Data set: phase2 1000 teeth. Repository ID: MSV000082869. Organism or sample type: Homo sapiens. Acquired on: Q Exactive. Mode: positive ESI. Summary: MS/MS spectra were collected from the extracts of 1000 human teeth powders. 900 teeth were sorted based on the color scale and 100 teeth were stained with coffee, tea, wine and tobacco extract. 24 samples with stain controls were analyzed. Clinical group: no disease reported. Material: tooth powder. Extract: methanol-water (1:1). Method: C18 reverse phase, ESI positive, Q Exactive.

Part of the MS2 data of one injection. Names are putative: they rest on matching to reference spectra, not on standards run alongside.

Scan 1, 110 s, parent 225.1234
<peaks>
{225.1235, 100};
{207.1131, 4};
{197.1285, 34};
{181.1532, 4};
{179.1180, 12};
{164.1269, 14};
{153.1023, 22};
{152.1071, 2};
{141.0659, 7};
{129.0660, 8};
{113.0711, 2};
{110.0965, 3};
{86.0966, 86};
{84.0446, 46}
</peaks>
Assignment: The ion is C11H17N2O3+.
Peak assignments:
225.1235 C11H17N2O3+ (precursor)
207.1131 C11H15N2O2+ (loss of H2O)
197.1285 C10H17N2O2+ (loss of CO)
179.1180 C10H15N2O+ (loss of CH2O2)
153.1023 C8H13N2O+ (loss of C3H4O2)
141.0659 C6H9N2O2+ (loss of C5H8O)
129.0660 C5H9N2O2+ (loss of C6H8O)
86.0966 C5H12N+
84.0446 C4H6NO+
Structure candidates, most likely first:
Pyroglutamylleucine, CC(C)CC(NC(=O)C1CCC(=O)N1)C(=O)O as [M+H-H2O]+, p=14%
CC(C)CC1NC(=O)C(CCC(=O)O)NC1=O as [M+H-H2O]+, p=13%
CC(C)CC1NC(=O)C2CC(=O)CN2C1=O as [M+H]+ (in silico), p=3%
not listed, p=70%

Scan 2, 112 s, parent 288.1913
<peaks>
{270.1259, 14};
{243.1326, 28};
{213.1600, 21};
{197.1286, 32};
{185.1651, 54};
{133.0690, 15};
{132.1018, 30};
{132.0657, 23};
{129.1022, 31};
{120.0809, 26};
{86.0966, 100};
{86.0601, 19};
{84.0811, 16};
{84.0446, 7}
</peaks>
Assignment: Ion C13H26N3O4+, likely [M+H]+ of C13H25N3O4; structure open.
Peak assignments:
213.1600 C11H21N2O2+ (loss of C2H5NO2)
197.1286 C10H17N2O2+ (loss of C3H9NO2)
185.1651 C10H21N2O+
132.1018 C6H14NO2+
132.0657 C5H10NO3+
129.1022 C6H13N2O+
120.0809 C8H10N+
86.0966 C5H12N+
86.0601 C4H8NO+
84.0811 C5H10N+
84.0446 C4H6NO+

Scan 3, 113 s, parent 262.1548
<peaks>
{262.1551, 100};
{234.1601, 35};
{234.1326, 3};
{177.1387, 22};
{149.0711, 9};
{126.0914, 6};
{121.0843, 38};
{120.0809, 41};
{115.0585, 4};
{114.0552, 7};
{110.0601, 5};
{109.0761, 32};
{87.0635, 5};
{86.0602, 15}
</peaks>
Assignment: Ion C14H20N3O2+, likely [M+H]+ of C14H19N3O2; structure open.
Peak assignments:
262.1551 C14H20N3O2+ (precursor)
234.1601 C13H20N3O+ (loss of CO)
177.1387 C11H17N2+ (loss of C3H3NO2)
149.0711 C8H9N2O+
126.0914 C7H12NO+
120.0809 C8H10N+
114.0552 C5H8NO2+
110.0601 C6H8NO+
109.0761 C6H9N2+
86.0602 C4H8NO+
Structure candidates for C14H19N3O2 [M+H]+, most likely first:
CC(C)CC1C(=O)NCC(=O)N1Cc1ccccn1, p=6%
6,6-diethyl-1-(pyridin-2-ylmethyl)piperazine-2,5-dione, CCC1(CC)C(=O)NCC(=O)N1Cc1ccccn1, p=4%
6-butan-2-yl-1-(pyridin-2-ylmethyl)piperazine-2,5-dione, CCC(C)C1C(=O)NCC(=O)N1Cc1ccccn1, p=3%
not listed, p=87%

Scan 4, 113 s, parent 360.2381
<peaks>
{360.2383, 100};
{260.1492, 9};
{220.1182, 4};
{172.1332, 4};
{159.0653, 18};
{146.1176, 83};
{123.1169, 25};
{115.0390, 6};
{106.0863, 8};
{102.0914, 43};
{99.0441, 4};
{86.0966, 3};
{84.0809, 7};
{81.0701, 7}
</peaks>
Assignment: Ion C18H34NO6+, likely [M+H]+ of C18H33NO6; structure open.
Peak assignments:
360.2383 C18H34NO6+ (precursor)
260.1492 C12H22NO5+
220.1182 C9H18NO5+
172.1332 C9H18NO2+
159.0653 C7H11O4+
146.1176 C7H16NO2+
123.1169 C9H15+
115.0390 C5H7O3+
106.0863 C4H12NO2+
102.0914 C5H12NO+
99.0441 C5H7O2+
84.0809 C5H10N+
81.0701 C6H9+
Structure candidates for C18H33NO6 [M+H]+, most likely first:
COC(=O)CCC(=O)OC1CC(C)(C)N(OCC(C)(C)O)C(C)(C)C1, p=4%
CC(C)(O)CON1C(C)(C)CC(OC(=O)CCCC(=O)O)CC1(C)C, p=3%
CC1(C)CC(O)CC(C)(C)N1CCOCCOC(=O)CCCC(=O)O (in silico), p=3%
not listed, p=90%

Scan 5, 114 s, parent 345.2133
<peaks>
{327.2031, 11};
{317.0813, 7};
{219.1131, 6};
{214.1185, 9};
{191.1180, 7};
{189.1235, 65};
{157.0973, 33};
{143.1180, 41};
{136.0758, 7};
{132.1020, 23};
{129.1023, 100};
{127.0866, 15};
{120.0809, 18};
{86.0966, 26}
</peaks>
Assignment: Ion C15H29N4O5+, likely [M+H]+ of C15H28N4O5; structure open.
Peak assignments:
327.2031 C15H27N4O4+ (loss of H2O)
219.1131 C12H15N2O2+
214.1185 C9H16N3O3+
189.1235 C8H17N2O3+
157.0973 C7H13N2O2+
143.1180 C7H15N2O+
136.0758 C8H10NO+
132.1020 C6H14NO2+
129.1023 C6H13N2O+
127.0866 C6H11N2O+
120.0809 C8H10N+
86.0966 C5H12N+

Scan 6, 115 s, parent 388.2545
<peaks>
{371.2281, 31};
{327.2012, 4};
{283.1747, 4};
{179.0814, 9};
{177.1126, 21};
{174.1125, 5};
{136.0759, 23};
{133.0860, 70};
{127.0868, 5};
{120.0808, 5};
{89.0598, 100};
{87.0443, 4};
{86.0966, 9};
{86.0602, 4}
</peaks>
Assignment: The ion is C16H38NO9+.
Peak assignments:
371.2281 C16H35O9+ (loss of NH3)
283.1747 C12H27O7+
177.1126 C8H17O4+
174.1125 C8H16NO3+
133.0860 C6H13O3+
89.0598 C4H9O2+
87.0443 C4H7O2+

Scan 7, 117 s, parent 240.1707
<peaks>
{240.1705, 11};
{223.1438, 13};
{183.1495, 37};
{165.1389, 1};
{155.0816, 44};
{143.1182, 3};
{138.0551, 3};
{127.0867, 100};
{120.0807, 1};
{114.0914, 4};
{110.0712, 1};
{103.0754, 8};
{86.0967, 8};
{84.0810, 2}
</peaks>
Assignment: The ion is C12H22N3O2+. Likely class: Carboxylic acids and derivatives.
Peak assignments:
240.1705 C12H22N3O2+ (precursor)
223.1438 C12H19N2O2+ (loss of NH3)
183.1495 C10H19N2O+ (loss of C2H3NO)
155.0816 C7H11N2O2+ (loss of C5H11N)
127.0867 C6H11N2O+
103.0754 C5H11O2+
86.0967 C5H12N+

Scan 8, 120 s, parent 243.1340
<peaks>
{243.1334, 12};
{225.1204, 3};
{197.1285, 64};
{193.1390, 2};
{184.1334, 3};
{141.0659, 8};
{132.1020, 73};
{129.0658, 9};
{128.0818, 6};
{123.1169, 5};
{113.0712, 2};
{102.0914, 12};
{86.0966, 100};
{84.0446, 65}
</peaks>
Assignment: Ion C11H19N2O4+, likely [M+H]+ of C11H18N2O4; structure open.
Peak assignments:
243.1334 C11H19N2O4+ (precursor)
197.1285 C10H17N2O2+ (loss of CH2O2)
141.0659 C6H9N2O2+
132.1020 C6H14NO2+
129.0658 C5H9N2O2+
123.1169 C9H15+
102.0914 C5H12NO+
86.0966 C5H12N+
84.0446 C4H6NO+
Structure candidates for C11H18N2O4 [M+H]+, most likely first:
3-(5-butan-2-yl-3,6-dioxopiperazin-2-yl)propanoic acid, CCC(C)C1NC(=O)C(CCC(=O)O)NC1=O, p=7%
PyroglutamylIsoleucine, CCC(C)C(NC(=O)C1CCC(=O)N1)C(=O)O, p=6%
Pyroglutamylleucine, CC(C)CC(NC(=O)C1CCC(=O)N1)C(=O)O, p=5%
not listed, p=82%

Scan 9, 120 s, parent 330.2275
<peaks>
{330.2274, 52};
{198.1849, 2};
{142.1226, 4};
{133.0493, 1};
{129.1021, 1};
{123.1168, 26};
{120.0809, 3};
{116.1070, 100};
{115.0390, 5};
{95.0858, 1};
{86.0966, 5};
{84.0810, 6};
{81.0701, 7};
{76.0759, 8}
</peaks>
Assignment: Ion C17H32NO5+, likely [M+H]+ of C17H31NO5; structure open.
Peak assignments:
330.2274 C17H32NO5+ (precursor)
123.1168 C9H15+
116.1070 C6H14NO+
115.0390 C5H7O3+
86.0966 C5H12N+
84.0810 C5H10N+
81.0701 C6H9+
76.0759 C3H10NO+
Structure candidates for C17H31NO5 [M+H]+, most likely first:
COCCN1C(C)(C)CC(OC(=O)CCCC(=O)O)CC1(C)C (in silico), p=9%
COCCN1C(C)(C)CC(OC(=O)CCC(=O)OC)CC1(C)C (in silico), p=6%
not listed, p=85%

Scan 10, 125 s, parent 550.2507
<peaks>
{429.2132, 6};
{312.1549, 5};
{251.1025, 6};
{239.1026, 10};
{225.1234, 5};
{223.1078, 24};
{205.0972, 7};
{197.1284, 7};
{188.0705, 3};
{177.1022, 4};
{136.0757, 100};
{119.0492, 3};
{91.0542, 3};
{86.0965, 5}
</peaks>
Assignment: Ion C25H36N5O9+, likely [M+H]+ of C25H35N5O9; structure open.
Peak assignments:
312.1549 C14H22N3O5+
251.1025 C12H15N2O4+
239.1026 C11H15N2O4+
225.1234 C11H17N2O3+
223.1078 C11H15N2O3+
205.0972 C11H13N2O2+
197.1284 C10H17N2O2+
177.1022 C10H13N2O+
136.0757 C8H10NO+
86.0965 C5H12N+
Structure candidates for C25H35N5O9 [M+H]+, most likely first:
CC(C)CC(NC(=O)C1CCC(=O)N1)C(=O)NC(CO)C(=O)NC(Cc1ccc(O)cc1)C(=O)NCC(=O)O (in silico), p=12%
CCC(C)C(NC(=O)C1CCC(=O)N1)C(=O)NC(CO)C(=O)NC(Cc1ccc(O)cc1)C(=O)NCC(=O)O (in silico), p=4%
not listed, p=84%

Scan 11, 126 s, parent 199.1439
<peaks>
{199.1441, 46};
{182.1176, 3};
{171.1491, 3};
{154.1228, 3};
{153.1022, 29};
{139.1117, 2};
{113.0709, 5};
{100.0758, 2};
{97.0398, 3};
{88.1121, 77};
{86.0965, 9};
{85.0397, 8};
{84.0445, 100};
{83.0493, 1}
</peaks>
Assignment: The ion is C10H19N2O2+. Likely class: Carboxylic acids and derivatives.
Peak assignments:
199.1441 C10H19N2O2+ (precursor)
153.1022 C8H13N2O+ (loss of C2H6O)
113.0709 C5H9N2O+ (loss of C5H10O)
88.1121 C5H14N+
86.0965 C5H12N+
85.0397 C3H5N2O+
84.0445 C4H6NO+

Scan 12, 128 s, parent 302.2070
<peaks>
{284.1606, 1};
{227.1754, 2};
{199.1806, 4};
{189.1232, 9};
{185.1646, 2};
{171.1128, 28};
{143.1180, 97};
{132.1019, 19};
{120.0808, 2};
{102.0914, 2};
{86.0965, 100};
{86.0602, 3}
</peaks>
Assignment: Ion C14H28N3O4+, likely [M+H]+ of C14H27N3O4; structure open.
Peak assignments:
199.1806 C11H23N2O+
189.1232 C8H17N2O3+
171.1128 C8H15N2O2+
143.1180 C7H15N2O+
132.1019 C6H14NO2+
86.0965 C5H12N+
Structure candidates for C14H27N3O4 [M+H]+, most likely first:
Gly-Ile-Ile, CCC(C)C(NC(=O)C(NC(=O)CN)C(C)CC)C(=O)O, p=17%
Gly-Leu-Ile, CCC(C)C(NC(=O)C(CC(C)C)NC(=O)CN)C(=O)O, p=5%
Gly-Ile-Leu, CCC(C)C(NC(=O)CN)C(=O)NC(CC(C)C)C(=O)O, p=4%
not listed, p=74%

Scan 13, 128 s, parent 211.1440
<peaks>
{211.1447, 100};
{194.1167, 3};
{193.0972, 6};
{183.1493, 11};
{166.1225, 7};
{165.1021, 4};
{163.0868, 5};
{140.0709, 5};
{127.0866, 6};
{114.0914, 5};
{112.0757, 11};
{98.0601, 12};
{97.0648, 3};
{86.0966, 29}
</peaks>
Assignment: Ion C11H19N2O2+, likely [M+H]+ of C11H18N2O2; structure open.
Peak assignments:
211.1447 C11H19N2O2+ (precursor)
194.1167 C11H16NO2+ (loss of NH3)
183.1493 C10H19N2O+ (loss of CO)
166.1225 C10H16NO+ (loss of CH3NO)
165.1021 C9H13N2O+ (loss of C2H6O)
163.0868 C9H11N2O+ (loss of C2H8O)
140.0709 C7H10NO2+ (loss of C4H9N)
127.0866 C6H11N2O+ (loss of C5H8O)
114.0914 C6H12NO+ (loss of C5H7NO)
112.0757 C6H10NO+ (loss of C5H9NO)
98.0601 C5H8NO+
97.0648 C6H9O+
86.0966 C5H12N+
Structure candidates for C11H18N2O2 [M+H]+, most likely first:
Cyclo(proline-leucine), CC(C)CC1NC(=O)C2CCCN2C1=O, p=48%
CC(C)CC1C(=O)NC2CCCC(=O)N21, p=4%
not listed, p=48%

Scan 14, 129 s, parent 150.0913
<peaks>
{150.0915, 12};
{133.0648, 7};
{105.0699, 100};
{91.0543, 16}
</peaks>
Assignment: The ion is C9H12NO+.
Peak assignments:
150.0915 C9H12NO+ (precursor)
133.0648 C9H9O+ (loss of NH3)
105.0699 C8H9+ (loss of CH3NO)
91.0543 C7H7+ (loss of C2H5NO)

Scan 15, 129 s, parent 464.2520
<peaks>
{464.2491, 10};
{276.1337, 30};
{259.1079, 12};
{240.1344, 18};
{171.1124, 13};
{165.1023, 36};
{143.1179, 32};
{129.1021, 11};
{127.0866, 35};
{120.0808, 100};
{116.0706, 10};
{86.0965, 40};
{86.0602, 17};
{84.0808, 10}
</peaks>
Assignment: Ion C22H34N5O6+, likely [M+H]+ of C22H33N5O6; structure open.
Peak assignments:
464.2491 C22H34N5O6+ (precursor)
276.1337 C14H18N3O3+
259.1079 C14H15N2O3+
240.1344 C11H18N3O3+
171.1124 C8H15N2O2+
165.1023 C9H13N2O+
143.1179 C7H15N2O+
129.1021 C6H13N2O+
127.0866 C6H11N2O+
120.0808 C8H10N+
116.0706 C5H10NO2+
86.0965 C5H12N+
86.0602 C4H8NO+
84.0808 C5H10N+

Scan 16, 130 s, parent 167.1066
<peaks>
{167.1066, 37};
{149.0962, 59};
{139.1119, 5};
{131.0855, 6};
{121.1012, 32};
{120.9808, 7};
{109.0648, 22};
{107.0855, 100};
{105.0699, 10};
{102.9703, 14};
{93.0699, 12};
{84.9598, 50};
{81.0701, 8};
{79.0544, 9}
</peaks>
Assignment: The ion is C10H15O2+. Possibly formed in the source.
Peak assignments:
167.1066 C10H15O2+ (precursor)
149.0962 C10H13O+ (loss of H2O)
139.1119 C9H15O+ (loss of CO)
131.0855 C10H11+ (loss of 2 H2O)
121.1012 C9H13+ (loss of CH2O2)
109.0648 C7H9O+ (loss of C3H6O)
107.0855 C8H11+ (loss of C2H4O2)
105.0699 C8H9+ (loss of C2H6O2)
93.0699 C7H9+ (loss of C3H6O2)
81.0701 C6H9+ (loss of C4H6O2)
79.0544 C6H7+ (loss of C4H8O2)

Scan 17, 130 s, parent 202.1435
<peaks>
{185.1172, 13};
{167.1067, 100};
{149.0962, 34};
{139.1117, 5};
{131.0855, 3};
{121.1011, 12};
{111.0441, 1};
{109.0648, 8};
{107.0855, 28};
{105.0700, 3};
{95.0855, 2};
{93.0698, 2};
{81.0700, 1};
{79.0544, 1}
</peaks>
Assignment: Ion C10H20NO3+, likely [M+NH4]+ of C10H16O3; structure open. Likely class: Lactones.
Peak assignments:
185.1172 C10H17O3+ (loss of NH3)
167.1067 C10H15O2+ (loss of H2O + NH3)
149.0962 C10H13O+ (loss of 2 H2O + NH3)
139.1117 C9H15O+ (loss of CH5NO2)
121.1011 C9H13+ (loss of CH7NO3)
109.0648 C7H9O+ (loss of C3H11NO2)
107.0855 C8H11+ (loss of C2H9NO3)
Structure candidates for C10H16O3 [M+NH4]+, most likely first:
CC(=O)CCCCC1CCC(=O)O1 (in silico), p=17%
CC(=O)CCC1CC(=O)OC1(C)C, p=3%
6,6-dimethyl-5-(2-oxopropyl)oxan-2-one, CC(=O)CC1CCC(=O)OC1(C)C, p=3%
not listed, p=77%

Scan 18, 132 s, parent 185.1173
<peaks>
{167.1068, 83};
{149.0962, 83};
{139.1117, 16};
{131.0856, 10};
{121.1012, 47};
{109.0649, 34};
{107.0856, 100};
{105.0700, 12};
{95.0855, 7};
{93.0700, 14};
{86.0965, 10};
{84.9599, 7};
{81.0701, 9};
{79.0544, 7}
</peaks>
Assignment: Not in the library, but it fragments like Loliolide (CC1(C)CC(O)CC2(C)OC(=O)C=C12) offset by -12.0000 = -C. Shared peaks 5, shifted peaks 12. So [M+H]+ of C10H16O3. The link is tentative.
Peak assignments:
167.1068 C10H15O2+ (loss of H2O)
149.0962 C10H13O+ (loss of 2 H2O)
139.1117 C9H15O+ (loss of CH2O2)
131.0856 C10H11+ (loss of 3 H2O)
121.1012 C9H13+ (loss of CH2O2 + H2O)
109.0649 C7H9O+ (loss of C3H8O2)
107.0856 C8H11+ (loss of C2H6O3)
105.0700 C8H9+ (loss of C2H8O3)
95.0855 C7H11+ (loss of C3H6O3)
93.0700 C7H9+ (loss of C3H8O3)
81.0701 C6H9+
79.0544 C6H7+

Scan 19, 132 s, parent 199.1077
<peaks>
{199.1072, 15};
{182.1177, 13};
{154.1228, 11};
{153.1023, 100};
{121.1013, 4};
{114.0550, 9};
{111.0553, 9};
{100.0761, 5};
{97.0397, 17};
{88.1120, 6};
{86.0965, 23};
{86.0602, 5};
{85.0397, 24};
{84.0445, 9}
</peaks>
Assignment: Ion C9H15N2O3+, likely [M+H]+ of C9H14N2O3; structure open. Likely class: Carboxylic acids and derivatives.
Peak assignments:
199.1072 C9H15N2O3+ (precursor)
153.1023 C8H13N2O+ (loss of CH2O2)
114.0550 C5H8NO2+ (loss of C4H7NO)
111.0553 C5H7N2O+ (loss of C4H8O2)
100.0761 C5H10NO+ (loss of C4H5NO2)
97.0397 C4H5N2O+
86.0965 C5H12N+
86.0602 C4H8NO+
85.0397 C3H5N2O+
84.0445 C4H6NO+
Structure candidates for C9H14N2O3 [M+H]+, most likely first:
2-[(2-isocyanoacetyl)amino]-4-methylpentanoic acid, [C-]#[N+]CC(=O)NC(CC(C)C)C(=O)O, p=25%
4-methyl-2-(2-oxo-1H-imidazol-3-yl)pentanoic acid, CC(C)CC(C(=O)O)n1cc[nH]c1=O, p=7%
not listed, p=68%

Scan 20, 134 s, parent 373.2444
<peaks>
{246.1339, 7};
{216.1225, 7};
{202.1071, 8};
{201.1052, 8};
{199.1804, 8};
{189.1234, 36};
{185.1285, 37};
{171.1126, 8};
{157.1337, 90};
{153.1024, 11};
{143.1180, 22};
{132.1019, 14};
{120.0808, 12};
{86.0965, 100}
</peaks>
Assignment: Ion C17H33N4O5+, likely [M+H]+ of C17H32N4O5; structure open.
Peak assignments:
246.1339 C11H20NO5+
216.1225 C10H18NO4+
202.1071 C9H16NO4+
199.1804 C11H23N2O+
189.1234 C8H17N2O3+
185.1285 C9H17N2O2+
171.1126 C8H15N2O2+
157.1337 C8H17N2O+
153.1024 C8H13N2O+
143.1180 C7H15N2O+
132.1019 C6H14NO2+
120.0808 C8H10N+
86.0965 C5H12N+

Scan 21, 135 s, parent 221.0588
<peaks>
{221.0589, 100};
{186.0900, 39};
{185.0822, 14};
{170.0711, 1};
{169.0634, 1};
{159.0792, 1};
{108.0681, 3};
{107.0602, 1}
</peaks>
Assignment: Ion C10H10ClN4+, likely [M+H]+ of C10H9ClN4; structure open.
Peak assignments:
221.0589 C10H10ClN4+ (precursor)
186.0900 C10H10N4+•
185.0822 C10H9N4+ (loss of HCl)
Structure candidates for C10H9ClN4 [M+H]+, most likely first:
4-N-(6-chloropyridazin-3-yl)benzene-1,4-diamine, Nc1ccc(Nc2ccc(Cl)nn2)cc1, p=23%
4-N-(5-chloropyrimidin-2-yl)benzene-1,4-diamine, Nc1ccc(Nc2ncc(Cl)cn2)cc1, p=4%
Nc1ccc(Nc2nccc(Cl)n2)cc1 (in silico), p=3%
not listed, p=70%

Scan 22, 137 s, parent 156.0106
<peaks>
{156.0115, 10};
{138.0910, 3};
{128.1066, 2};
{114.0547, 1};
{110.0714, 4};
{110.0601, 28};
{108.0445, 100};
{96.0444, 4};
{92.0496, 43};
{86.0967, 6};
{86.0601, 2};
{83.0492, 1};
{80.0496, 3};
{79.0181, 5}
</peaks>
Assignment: C6H7NO3S, seen as [M+H-H2O]+; assigned to Sulfanilic acid, Nc1ccc(S(=O)(=O)O)cc1.
Peak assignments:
156.0115 C6H6NO2S+ (precursor)
108.0445 C6H6NO+ (loss of OS)
92.0496 C6H6N+ from *c1ccc(N)cc1
79.0181 C5H3O+ (loss of CH3NOS)
Structure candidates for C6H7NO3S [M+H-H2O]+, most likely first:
Sulfanilic acid, Nc1ccc(S(=O)(=O)O)cc1, p=95%
not listed, p=5%

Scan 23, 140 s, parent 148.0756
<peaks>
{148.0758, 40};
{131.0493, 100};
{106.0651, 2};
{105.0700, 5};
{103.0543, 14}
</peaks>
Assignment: The ion is C9H10NO+.
Peak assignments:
148.0758 C9H10NO+ (precursor)
131.0493 C9H7O+ (loss of NH3)
105.0700 C8H9+ (loss of HNCO)
103.0543 C8H7+ (loss of CH3NO)

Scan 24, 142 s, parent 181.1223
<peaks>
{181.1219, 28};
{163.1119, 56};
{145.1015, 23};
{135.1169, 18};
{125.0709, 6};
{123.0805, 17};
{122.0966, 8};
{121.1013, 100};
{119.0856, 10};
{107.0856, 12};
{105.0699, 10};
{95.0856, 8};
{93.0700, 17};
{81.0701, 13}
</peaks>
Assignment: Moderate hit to Dihydroactinidiolide, CC1(C)CCCC2(C)OC(=O)C=C12; C11H16O2 as [M+H]+. The formula is firmer than the structure.
Peak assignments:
181.1219 C11H17O2+ (precursor)
163.1119 C11H15O+ (loss of H2O)
145.1015 C11H13+ (loss of 2 H2O)
135.1169 C10H15+ (loss of CH2O2)
123.0805 C8H11O+ (loss of C3H6O)
121.1013 C9H13+ (loss of C2H4O2)
119.0856 C9H11+ (loss of C2H6O2)
107.0856 C8H11+ (loss of C3H6O2)
105.0699 C8H9+ (loss of C3H8O2)
95.0856 C7H11+ (loss of C4H6O2)
93.0700 C7H9+ (loss of C4H8O2)
81.0701 C6H9+

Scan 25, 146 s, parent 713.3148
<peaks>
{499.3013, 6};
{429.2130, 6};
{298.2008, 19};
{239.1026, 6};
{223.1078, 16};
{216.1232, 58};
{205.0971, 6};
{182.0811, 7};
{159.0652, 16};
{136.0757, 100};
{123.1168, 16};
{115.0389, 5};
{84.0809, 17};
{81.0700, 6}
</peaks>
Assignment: Ion C34H45N6O11+, likely [M+H]+ of C34H44N6O11; structure open.
Peak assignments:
298.2008 C16H28NO4+
239.1026 C11H15N2O4+
223.1078 C11H15N2O3+
216.1232 C10H18NO4+
205.0971 C11H13N2O2+
182.0811 C9H12NO3+
159.0652 C7H11O4+
136.0757 C8H10NO+
123.1168 C9H15+
115.0389 C5H7O3+
84.0809 C5H10N+
81.0700 C6H9+
Structure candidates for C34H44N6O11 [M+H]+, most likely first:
CC(C)CC(NC(=O)C1CCC(=O)N1)C(=O)NC(CO)C(=O)NC(Cc1ccc(O)cc1)C(=O)NCC(=O)NC(Cc1ccc(O)cc1)C(=O)O (in silico), p=14%
CCC(C)C(NC(=O)C1CCC(=O)N1)C(=O)NC(CO)C(=O)NC(Cc1ccc(O)cc1)C(=O)NCC(=O)NC(Cc1ccc(O)cc1)C(=O)O (in silico), p=4%
not listed, p=82%

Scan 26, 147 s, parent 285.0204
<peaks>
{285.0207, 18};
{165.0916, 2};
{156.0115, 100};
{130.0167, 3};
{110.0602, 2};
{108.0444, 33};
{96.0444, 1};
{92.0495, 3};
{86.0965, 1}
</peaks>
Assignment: C10H9ClN4O2S, seen as [M+H]+. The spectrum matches Sulfachloropyridazine, c1(N)ccc(S(=O)(=O)Nc2ccc(Cl)nn2)cc1 (MSI level 2).
Peak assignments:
285.0207 C10H10ClN4O2S+ (precursor)
156.0115 C6H6NO2S+ from *S(=O)(=O)c1ccc(N)cc1
130.0167 C4H5ClN3+ from *Nc1ccc(Cl)nn1
110.0602 C6H8NO+
108.0444 C6H6NO+
92.0495 C6H6N+ from *c1ccc(N)cc1

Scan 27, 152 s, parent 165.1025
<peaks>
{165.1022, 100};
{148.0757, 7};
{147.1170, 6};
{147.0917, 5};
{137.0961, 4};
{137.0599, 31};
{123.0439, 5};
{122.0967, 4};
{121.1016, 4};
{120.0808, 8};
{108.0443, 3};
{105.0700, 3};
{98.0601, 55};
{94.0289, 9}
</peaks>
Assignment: The ion is C9H13N2O+.
Peak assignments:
165.1022 C9H13N2O+ (precursor)
148.0757 C9H10NO+ (loss of NH3)
147.0917 C9H11N2+ (loss of H2O)
122.0967 C8H12N+ (loss of HNCO)
120.0808 C8H10N+ (loss of CH3NO)
108.0443 C6H6NO+ (loss of C3H7N)
105.0700 C8H9+ (loss of CH4N2O)
98.0601 C5H8NO+ (loss of C4H5N)
94.0289 C5H4NO+ (loss of C4H9N)

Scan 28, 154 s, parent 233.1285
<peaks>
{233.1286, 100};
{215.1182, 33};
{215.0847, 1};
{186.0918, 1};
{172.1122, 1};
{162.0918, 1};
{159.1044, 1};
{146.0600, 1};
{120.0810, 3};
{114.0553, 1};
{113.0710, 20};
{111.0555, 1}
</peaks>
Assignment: Ion C13H17N2O2+, likely [M+H]+ of C13H16N2O2; structure open.
Peak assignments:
233.1286 C13H17N2O2+ (precursor)
215.1182 C13H15N2O+ (loss of H2O)
120.0810 C8H10N+
113.0710 C5H9N2O+

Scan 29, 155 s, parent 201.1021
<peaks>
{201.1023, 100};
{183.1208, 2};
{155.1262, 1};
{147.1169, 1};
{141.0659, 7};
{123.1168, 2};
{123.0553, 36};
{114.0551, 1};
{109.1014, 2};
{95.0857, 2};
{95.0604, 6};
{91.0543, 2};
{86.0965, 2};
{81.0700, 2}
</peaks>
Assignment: Ion C12H13N2O+, likely [M+H]+ of C12H12N2O; structure open.
Peak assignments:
201.1023 C12H13N2O+ (precursor)
123.0553 C6H7N2O+ (loss of C6H6)
95.0604 C5H7N2+
91.0543 C7H7+
81.0700 C6H9+
Structure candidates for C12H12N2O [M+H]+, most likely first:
3-benzyl-5-methyl-1H-pyrazin-2-one, Cc1c[nH]c(=O)c(Cc2ccccc2)n1, p=14%
5-benzyl-3-methyl-1H-pyridazin-6-one, Cc1cc(Cc2ccccc2)c(=O)[nH]n1, p=6%
not listed, p=80%

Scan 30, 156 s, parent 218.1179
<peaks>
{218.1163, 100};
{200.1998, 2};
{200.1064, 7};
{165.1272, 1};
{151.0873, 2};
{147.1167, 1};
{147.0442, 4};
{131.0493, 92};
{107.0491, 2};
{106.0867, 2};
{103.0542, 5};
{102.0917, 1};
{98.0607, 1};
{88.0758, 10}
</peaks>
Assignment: Ion C13H16NO2+, likely [M+H]+ of C13H15NO2; structure open.
Peak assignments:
218.1163 C13H16NO2+ (precursor)
200.1064 C13H14NO+ (loss of H2O)
147.0442 C9H7O2+ (loss of C4H9N)
131.0493 C9H7O+ (loss of C4H9NO)
103.0542 C8H7+
88.0758 C4H10NO+
Structure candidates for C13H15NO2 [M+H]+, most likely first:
1-morpholin-4-yl-3-phenylprop-2-en-1-one, O=C(C=Cc1ccccc1)N1CCOCC1, p=45%
not listed, p=55%

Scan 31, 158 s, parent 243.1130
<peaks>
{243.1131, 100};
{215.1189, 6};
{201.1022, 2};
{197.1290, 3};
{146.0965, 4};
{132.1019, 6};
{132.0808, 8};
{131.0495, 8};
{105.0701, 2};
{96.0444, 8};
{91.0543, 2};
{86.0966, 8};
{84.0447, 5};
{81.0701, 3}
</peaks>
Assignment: Tentative composition C14H15N2O2+.
Peak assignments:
243.1131 C14H15N2O2+ (precursor)
215.1189 C13H15N2O+ (loss of CO)
201.1022 C12H13N2O+ (loss of C2H2O)
146.0965 C10H12N+ (loss of C4H3NO2)
132.0808 C9H10N+
131.0495 C9H7O+
105.0701 C8H9+
96.0444 C5H6NO+
91.0543 C7H7+
84.0447 C4H6NO+
81.0701 C6H9+

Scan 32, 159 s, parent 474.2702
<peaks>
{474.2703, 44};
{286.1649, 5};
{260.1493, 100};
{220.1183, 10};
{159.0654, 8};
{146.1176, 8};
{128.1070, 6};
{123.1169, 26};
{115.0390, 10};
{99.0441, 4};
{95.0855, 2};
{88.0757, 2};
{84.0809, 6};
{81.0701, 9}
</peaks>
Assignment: Ion C23H40NO9+, likely [M+H]+ of C23H39NO9; structure open.
Peak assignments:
474.2703 C23H40NO9+ (precursor)
286.1649 C14H24NO5+
260.1493 C12H22NO5+
220.1183 C9H18NO5+
159.0654 C7H11O4+
146.1176 C7H16NO2+
128.1070 C7H14NO+
123.1169 C9H15+
115.0390 C5H7O3+
84.0809 C5H10N+
81.0701 C6H9+
Structure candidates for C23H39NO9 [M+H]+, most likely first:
COC(=O)CCC(=O)OCCOCCN1C(C)(C)CC(OC(=O)CCC(=O)OC)CC1(C)C (in silico), p=22%
not listed, p=78%

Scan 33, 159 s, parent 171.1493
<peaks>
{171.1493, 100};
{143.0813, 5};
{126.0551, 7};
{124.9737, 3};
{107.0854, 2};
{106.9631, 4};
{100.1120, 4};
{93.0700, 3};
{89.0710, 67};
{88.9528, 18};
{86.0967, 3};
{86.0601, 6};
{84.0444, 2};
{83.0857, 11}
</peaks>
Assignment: Ion C9H19N2O+, likely [M+H]+ of C9H18N2O; structure open.
Peak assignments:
171.1493 C9H19N2O+ (precursor)
100.1120 C6H14N+ (loss of C3H5NO)
93.0700 C7H9+ (loss of C2H10N2O)
89.0710 C3H9N2O+ (loss of C6H10)
86.0967 C5H12N+ (loss of C4H7NO)
86.0601 C4H8NO+ (loss of C5H11N)
83.0857 C6H11+ (loss of C3H8N2O)
Structure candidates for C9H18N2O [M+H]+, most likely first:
2-amino-N-cyclohexylpropanamide, CC(N)C(=O)NC1CCCCC1, p=14%
1-Cyclohexyl-3-ethylurea, CCNC(=O)NC1CCCCC1, p=6%
not listed, p=80%
